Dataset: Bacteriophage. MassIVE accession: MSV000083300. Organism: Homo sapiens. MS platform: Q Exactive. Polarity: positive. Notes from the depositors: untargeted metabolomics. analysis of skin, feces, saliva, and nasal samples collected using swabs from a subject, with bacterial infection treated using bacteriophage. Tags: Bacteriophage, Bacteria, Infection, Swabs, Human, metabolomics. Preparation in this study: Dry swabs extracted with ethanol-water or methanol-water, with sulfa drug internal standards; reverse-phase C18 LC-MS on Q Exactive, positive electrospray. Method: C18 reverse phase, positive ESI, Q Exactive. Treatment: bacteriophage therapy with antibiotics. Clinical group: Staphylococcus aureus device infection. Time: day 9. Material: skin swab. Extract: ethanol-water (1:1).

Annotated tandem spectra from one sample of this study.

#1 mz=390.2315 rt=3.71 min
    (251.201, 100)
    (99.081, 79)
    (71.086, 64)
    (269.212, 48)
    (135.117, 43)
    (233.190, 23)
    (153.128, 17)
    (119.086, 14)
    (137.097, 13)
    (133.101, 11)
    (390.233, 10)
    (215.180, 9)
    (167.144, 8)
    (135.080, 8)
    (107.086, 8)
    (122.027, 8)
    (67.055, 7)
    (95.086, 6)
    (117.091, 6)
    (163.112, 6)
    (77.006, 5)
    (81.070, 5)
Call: Composition C19H36NO5S+; not identified further.
Annotated peaks: m/z 67.055 C5H7+ | m/z 71.086 C5H11+ | m/z 77.006 C2H5OS+ | m/z 81.070 C6H9+ | m/z 95.086 C7H11+ | m/z 99.081 C6H11O+ | m/z 107.086 C8H11+ | m/z 117.091 C6H13O2+ | m/z 119.086 C9H11+ | m/z 122.027 C3H8NO2S+ | m/z 133.101 C10H13+ | m/z 135.080 C9H11O+ | m/z 135.117 C10H15+ | m/z 137.097 C9H13O+ | m/z 153.128 C10H17O+ | m/z 163.112 C11H15O+ | m/z 167.144 C11H19O+ | m/z 215.180 C16H23+ | m/z 233.190 C16H25O+ | m/z 251.201 C16H27O2+ | m/z 269.212 C16H29O3+ | m/z 390.233 C19H36NO5S+ (precursor)

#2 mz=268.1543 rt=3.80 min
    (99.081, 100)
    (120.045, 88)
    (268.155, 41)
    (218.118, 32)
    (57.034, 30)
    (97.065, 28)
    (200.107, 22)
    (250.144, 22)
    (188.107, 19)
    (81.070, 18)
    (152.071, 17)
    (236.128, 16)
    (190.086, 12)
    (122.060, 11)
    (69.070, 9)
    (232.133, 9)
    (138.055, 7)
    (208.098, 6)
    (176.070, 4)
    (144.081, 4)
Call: Likely formula C14H21NO4 ([M+H]+, ion C14H22NO4+). Class: Benzene and substituted derivatives.
Annotated peaks: m/z 57.034 C3H5O+ | m/z 69.070 C5H9+ | m/z 81.070 C6H9+ | m/z 97.065 C6H9O+ | m/z 99.081 C6H11O+ | m/z 120.045 C7H6NO+ | m/z 122.060 C7H8NO+ | m/z 138.055 C7H8NO2+ | m/z 144.081 C10H10N+ | m/z 152.071 C8H10NO2+ | m/z 188.107 C12H14NO+ (loss of C2H8O3) | m/z 190.086 C11H12NO2+ (loss of C3H10O2) | m/z 200.107 C13H14NO+ (loss of CH8O3) | m/z 208.098 C11H14NO3+ (loss of C3H8O) | m/z 218.118 C13H16NO2+ (loss of CH6O2) | m/z 232.133 C14H18NO2+ (loss of 2 H2O) | m/z 236.128 C13H18NO3+ (loss of CH4O) | m/z 250.144 C14H20NO3+ (loss of H2O) | m/z 268.155 C14H22NO4+ (precursor)

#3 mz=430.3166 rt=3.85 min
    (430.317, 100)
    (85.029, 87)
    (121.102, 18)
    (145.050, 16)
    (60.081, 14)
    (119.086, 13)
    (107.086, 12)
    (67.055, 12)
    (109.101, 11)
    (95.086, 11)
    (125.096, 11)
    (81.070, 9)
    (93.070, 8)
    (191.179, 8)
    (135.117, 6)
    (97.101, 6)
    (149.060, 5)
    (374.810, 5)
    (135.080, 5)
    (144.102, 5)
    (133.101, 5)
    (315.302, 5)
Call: CAR 16:1;O2, C23H43NO6, [M+H]+; acylcarnitine by its class-specific fragments. The places of the oxygens and of any double bond are not determined.
Annotated peaks: m/z 60.081 C3H10N+ | m/z 67.055 C5H7+ | m/z 81.070 C6H9+ | m/z 85.029 C4H5O2+ | m/z 93.070 C7H9+ | m/z 95.086 C7H11+ | m/z 97.101 C7H13+ | m/z 107.086 C8H11+ | m/z 109.101 C8H13+ | m/z 119.086 C9H11+ | m/z 121.102 C9H13+ | m/z 125.096 C8H13O+ | m/z 133.101 C10H13+ | m/z 135.080 C9H11O+ | m/z 135.117 C10H15+ | m/z 144.102 C7H14NO2+ | m/z 145.050 C6H9O4+ | m/z 149.060 C9H9O2+ | m/z 191.179 C14H23+ | m/z 430.317 C23H44NO6+ (precursor)

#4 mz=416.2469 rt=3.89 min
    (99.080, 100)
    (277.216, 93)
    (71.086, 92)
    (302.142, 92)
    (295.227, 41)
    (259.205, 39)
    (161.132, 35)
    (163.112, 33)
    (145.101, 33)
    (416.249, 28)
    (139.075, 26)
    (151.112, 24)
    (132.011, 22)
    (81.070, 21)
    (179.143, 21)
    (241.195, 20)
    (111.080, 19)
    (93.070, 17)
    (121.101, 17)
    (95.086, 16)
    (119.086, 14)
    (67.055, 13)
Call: Likely formula C21H37NO5S ([M+H]+, ion C21H38NO5S+).
Annotated peaks: m/z 67.055 C5H7+ | m/z 71.086 C5H11+ | m/z 81.070 C6H9+ | m/z 93.070 C7H9+ | m/z 95.086 C7H11+ | m/z 99.080 C6H11O+ | m/z 111.080 C7H11O+ | m/z 119.086 C9H11+ | m/z 121.101 C9H13+ | m/z 132.011 C4H6NO2S+ | m/z 139.075 C8H11O2+ | m/z 145.101 C11H13+ | m/z 151.112 C10H15O+ | m/z 161.132 C12H17+ | m/z 163.112 C11H15O+ | m/z 179.143 C12H19O+ | m/z 241.195 C18H25+ | m/z 259.205 C18H27O+ | m/z 277.216 C18H29O2+ | m/z 295.227 C18H31O3+ | m/z 302.142 C14H24NO4S+ | m/z 416.249 C21H38NO5S+ (precursor)
Candidates for C21H37NO5S [M+H]+, with the chance of each: CCCCCC(=O)CC(C=CCCCCCCCC(=O)O)SCC(N)C(=O)O (in silico): 0.07 | CCCCCC(O)C(C=C=CCCCCCCCC(=O)O)SCC(N)C(=O)O (in silico): 0.03 | something else: 0.90

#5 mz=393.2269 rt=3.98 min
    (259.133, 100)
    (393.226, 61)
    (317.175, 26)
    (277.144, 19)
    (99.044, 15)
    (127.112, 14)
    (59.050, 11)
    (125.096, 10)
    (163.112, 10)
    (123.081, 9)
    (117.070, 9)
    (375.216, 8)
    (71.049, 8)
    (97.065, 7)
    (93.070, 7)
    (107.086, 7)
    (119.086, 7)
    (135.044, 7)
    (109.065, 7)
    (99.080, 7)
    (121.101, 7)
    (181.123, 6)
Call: Precursor ion composition C22H33O6+; no structure assigned.
Annotated peaks: m/z 59.050 C3H7O+ | m/z 71.049 C4H7O+ | m/z 93.070 C7H9+ | m/z 97.065 C6H9O+ | m/z 99.044 C5H7O2+ | m/z 99.080 C6H11O+ | m/z 107.086 C8H11+ | m/z 109.065 C7H9O+ | m/z 117.070 C9H9+ | m/z 119.086 C9H11+ | m/z 121.101 C9H13+ | m/z 123.081 C8H11O+ | m/z 125.096 C8H13O+ | m/z 127.112 C8H15O+ | m/z 135.044 C8H7O2+ | m/z 163.112 C11H15O+ | m/z 181.123 C11H17O2+ | m/z 259.133 C16H19O3+ | m/z 277.144 C16H21O4+ | m/z 317.175 C19H25O4+ (loss of C3H8O2) | m/z 375.216 C22H31O5+ (loss of H2O) | m/z 393.226 C22H33O6+ (precursor)

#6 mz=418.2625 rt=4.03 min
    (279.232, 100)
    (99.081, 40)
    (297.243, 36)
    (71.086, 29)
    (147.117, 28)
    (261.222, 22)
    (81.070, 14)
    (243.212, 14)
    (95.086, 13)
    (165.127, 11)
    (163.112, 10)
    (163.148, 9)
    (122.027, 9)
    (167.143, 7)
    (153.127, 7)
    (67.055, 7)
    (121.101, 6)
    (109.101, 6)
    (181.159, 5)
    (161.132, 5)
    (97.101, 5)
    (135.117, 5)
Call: Composition C21H40NO5S+; not identified further. Class: Fatty Acyls.
Annotated peaks: m/z 67.055 C5H7+ | m/z 71.086 C5H11+ | m/z 81.070 C6H9+ | m/z 95.086 C7H11+ | m/z 97.101 C7H13+ | m/z 99.081 C6H11O+ | m/z 109.101 C8H13+ | m/z 121.101 C9H13+ | m/z 122.027 C3H8NO2S+ | m/z 135.117 C10H15+ | m/z 147.117 C11H15+ | m/z 153.127 C10H17O+ | m/z 161.132 C12H17+ | m/z 163.112 C11H15O+ | m/z 163.148 C12H19+ | m/z 165.127 C11H17O+ | m/z 167.143 C11H19O+ | m/z 181.159 C12H21O+ | m/z 243.212 C18H27+ | m/z 261.222 C18H29O+ | m/z 279.232 C18H31O2+ | m/z 297.243 C18H33O3+

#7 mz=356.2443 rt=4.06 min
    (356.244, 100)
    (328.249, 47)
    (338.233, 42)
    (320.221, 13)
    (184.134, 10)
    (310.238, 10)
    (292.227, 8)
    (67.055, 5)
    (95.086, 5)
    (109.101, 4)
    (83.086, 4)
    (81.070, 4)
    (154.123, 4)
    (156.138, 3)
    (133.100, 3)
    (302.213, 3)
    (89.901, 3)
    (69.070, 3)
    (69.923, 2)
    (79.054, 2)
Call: Composition C19H34NO5+; not identified further.
Annotated peaks: m/z 67.055 C5H7+ | m/z 69.070 C5H9+ | m/z 79.054 C6H7+ | m/z 81.070 C6H9+ | m/z 83.086 C6H11+ | m/z 95.086 C7H11+ | m/z 109.101 C8H13+ | m/z 154.123 C9H16NO+ | m/z 156.138 C9H18NO+ | m/z 184.134 C10H18NO2+ | m/z 292.227 C18H30NO2+ (loss of CH2O2 + H2O) | m/z 310.238 C18H32NO3+ (loss of CH2O2) | m/z 328.249 C18H34NO4+ (loss of CO) | m/z 338.233 C19H32NO4+ (loss of H2O) | m/z 356.244 C19H34NO5+ (precursor)

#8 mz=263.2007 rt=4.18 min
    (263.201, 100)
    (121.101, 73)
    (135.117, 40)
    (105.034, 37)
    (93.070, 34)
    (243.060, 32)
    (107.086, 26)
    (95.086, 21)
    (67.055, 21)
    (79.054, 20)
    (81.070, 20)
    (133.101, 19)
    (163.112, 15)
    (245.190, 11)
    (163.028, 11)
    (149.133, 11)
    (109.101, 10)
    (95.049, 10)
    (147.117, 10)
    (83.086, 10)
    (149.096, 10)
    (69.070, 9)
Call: Composition C17H27O2+; not identified further.
Annotated peaks: m/z 67.055 C5H7+ | m/z 69.070 C5H9+ | m/z 79.054 C6H7+ | m/z 81.070 C6H9+ | m/z 83.086 C6H11+ | m/z 93.070 C7H9+ | m/z 95.049 C6H7O+ | m/z 95.086 C7H11+ | m/z 105.034 C7H5O+ | m/z 107.086 C8H11+ | m/z 109.101 C8H13+ | m/z 121.101 C9H13+ | m/z 133.101 C10H13+ | m/z 135.117 C10H15+ | m/z 147.117 C11H15+ | m/z 149.096 C10H13O+ | m/z 149.133 C11H17+ | m/z 163.112 C11H15O+ | m/z 245.190 C17H25O+ (loss of H2O) | m/z 263.201 C17H27O2+ (precursor)
